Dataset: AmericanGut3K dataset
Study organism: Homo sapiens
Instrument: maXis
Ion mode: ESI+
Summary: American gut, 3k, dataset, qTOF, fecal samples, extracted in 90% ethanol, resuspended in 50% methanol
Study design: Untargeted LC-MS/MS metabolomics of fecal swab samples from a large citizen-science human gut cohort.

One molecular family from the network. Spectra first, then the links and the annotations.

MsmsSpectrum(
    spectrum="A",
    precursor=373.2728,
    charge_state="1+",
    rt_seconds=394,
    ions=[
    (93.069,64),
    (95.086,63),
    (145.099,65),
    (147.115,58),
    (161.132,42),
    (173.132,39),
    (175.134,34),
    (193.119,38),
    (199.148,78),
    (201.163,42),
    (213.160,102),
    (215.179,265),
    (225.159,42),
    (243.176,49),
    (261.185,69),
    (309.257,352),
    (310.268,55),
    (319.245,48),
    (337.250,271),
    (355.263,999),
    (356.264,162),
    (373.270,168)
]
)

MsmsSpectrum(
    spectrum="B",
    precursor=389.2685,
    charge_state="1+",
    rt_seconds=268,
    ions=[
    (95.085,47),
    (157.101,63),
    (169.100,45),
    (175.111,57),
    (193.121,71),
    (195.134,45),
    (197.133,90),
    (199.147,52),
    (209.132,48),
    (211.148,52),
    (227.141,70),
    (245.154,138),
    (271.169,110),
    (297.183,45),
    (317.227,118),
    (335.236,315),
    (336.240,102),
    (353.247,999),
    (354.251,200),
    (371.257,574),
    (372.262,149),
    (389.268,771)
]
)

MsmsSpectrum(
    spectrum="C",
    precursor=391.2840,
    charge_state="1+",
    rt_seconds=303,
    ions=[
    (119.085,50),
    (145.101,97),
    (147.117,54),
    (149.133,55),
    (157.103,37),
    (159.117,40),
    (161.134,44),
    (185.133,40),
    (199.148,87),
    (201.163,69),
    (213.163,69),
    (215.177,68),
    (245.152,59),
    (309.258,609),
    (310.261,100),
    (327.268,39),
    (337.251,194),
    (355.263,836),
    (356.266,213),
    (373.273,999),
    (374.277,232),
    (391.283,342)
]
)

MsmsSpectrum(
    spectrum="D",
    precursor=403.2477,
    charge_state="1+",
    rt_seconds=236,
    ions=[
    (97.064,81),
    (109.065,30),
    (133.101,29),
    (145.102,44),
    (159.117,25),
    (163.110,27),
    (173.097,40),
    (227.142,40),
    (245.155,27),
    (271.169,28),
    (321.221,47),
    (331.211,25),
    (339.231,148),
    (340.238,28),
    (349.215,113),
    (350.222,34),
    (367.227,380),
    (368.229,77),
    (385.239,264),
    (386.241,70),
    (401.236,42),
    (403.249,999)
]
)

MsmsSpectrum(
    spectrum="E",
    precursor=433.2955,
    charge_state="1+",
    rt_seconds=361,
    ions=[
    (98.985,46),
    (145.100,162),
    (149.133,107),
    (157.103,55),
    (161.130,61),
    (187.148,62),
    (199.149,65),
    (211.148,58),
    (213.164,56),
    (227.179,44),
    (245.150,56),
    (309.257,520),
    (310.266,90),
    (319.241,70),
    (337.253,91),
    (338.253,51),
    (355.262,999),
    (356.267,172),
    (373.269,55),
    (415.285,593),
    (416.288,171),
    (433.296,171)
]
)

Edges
E - C: 42.012 (+C2H2O)
C - A: 18.011 (+H2O)
C - B: 2.015 (+H2)
D - B: 13.979 (+O -H2)

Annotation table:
C: Tentative: 12-Ketolithocholic acid (C24H38O4, [M+H]+), CC(CCC(=O)O)C1CCC2C3CCC4CC(O)CCC4(C)C3CC(=O)C12C, or a close isomer.
E: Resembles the [M+H]+ spectrum of a known compound (CC(O)C(C)OC(=O)CCC(C)C1CCC2C3CCC4CC(O)CCC4(C)C3CC(=O)C12C, m/z 463.3418); the precursor differs by -C2H6. Likely C26H40O5, observed as [M+H]+. Treat the relationship as a lead only.
A: Ion formula C24H37O3+; adduct and structure open. Class: Steroids and steroid derivatives. Estimated probability 1.00.
B: Ion formula C24H37O4+; adduct and structure open. Class: Steroids and steroid derivatives. Estimated probability 1.00.
D: C24H35O5+; most likely C24H34O5 as [M+H]+. No structure assigned.
